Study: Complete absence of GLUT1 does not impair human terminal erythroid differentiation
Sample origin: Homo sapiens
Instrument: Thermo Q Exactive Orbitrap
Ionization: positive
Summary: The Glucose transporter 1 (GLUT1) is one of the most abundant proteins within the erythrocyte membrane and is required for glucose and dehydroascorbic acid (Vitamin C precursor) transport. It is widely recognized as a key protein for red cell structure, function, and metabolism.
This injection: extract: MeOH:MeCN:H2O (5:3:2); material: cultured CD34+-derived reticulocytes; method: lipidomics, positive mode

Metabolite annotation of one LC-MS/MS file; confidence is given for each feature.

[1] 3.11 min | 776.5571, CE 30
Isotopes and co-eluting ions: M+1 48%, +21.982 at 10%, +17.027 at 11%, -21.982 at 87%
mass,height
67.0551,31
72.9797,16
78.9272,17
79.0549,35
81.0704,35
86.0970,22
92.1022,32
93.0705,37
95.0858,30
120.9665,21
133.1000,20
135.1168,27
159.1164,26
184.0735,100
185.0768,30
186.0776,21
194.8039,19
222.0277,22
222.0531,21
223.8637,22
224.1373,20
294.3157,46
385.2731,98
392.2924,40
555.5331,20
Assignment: The ion is C45H79NO7P+. Likely class: Glycerophospholipids. Confidence 0.95.
Assigned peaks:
  392.2924 C20H43NO4P+
  385.2731 C18H42O6P+
  294.3157 C20H40N+
  222.0531 C7H13NO5P+
  184.0735 C5H15NO4P+
  159.1164 C12H15+
  135.1168 C10H15+
  95.0858 C7H11+
  93.0705 C7H9+
  86.0970 C5H12N+
  81.0704 C6H9+
  79.0549 C6H7+
  67.0551 C5H7+

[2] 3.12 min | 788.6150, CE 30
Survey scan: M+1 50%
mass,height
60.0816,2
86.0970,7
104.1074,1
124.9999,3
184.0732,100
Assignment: [M+H]+ of PC 36:1, C44H86NO8P (rule-based lipid annotation). Sum composition; the individual chains are not resolved.
Assigned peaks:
  184.0732 C5H15NO4P+
  86.0970 C5H12N+

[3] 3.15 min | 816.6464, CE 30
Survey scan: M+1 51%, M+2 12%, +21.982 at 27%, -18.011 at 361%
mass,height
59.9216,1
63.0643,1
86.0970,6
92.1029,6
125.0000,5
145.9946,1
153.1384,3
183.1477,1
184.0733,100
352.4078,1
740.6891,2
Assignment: phosphatidylcholine; PC 38:1; C46H90NO8P; [M+H]+.
Assigned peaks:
  184.0733 C5H15NO4P+
  125.0000 C2H6O4P+
  86.0970 C5H12N+

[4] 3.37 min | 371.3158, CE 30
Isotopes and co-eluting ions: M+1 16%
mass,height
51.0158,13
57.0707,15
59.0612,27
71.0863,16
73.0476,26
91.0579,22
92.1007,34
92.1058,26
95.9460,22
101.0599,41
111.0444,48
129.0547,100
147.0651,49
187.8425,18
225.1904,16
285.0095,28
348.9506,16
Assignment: The ion is C22H43O4+. Confidence 0.97.
Assigned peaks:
  147.0651 C6H11O4+
  129.0547 C6H9O3+
  111.0444 C6H7O2+
  101.0599 C5H9O2+
  71.0863 C5H11+
  57.0707 C4H9+

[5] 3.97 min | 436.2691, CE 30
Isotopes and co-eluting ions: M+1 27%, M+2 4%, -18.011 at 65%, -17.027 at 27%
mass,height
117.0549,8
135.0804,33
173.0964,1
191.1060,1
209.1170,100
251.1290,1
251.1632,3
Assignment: The ion is C24H38NO6+. Confidence 1.00.
Assigned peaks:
  209.1170 C12H17O3+
  135.0804 C9H11O+
  117.0549 C5H9O3+

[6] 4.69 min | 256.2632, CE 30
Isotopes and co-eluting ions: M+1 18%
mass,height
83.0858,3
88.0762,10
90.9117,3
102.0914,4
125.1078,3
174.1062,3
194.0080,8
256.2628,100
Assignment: The ion is C16H34NO+. Confidence 1.00.
Ranked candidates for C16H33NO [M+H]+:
  Palmitamide, CCCCCCCCCCCCCCCC(N)=O (17%)
  not listed (83%)
Assigned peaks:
  256.2628 C16H34NO+ (precursor)
  102.0914 C5H12NO+
  88.0762 C4H10NO+
  83.0858 C6H11+
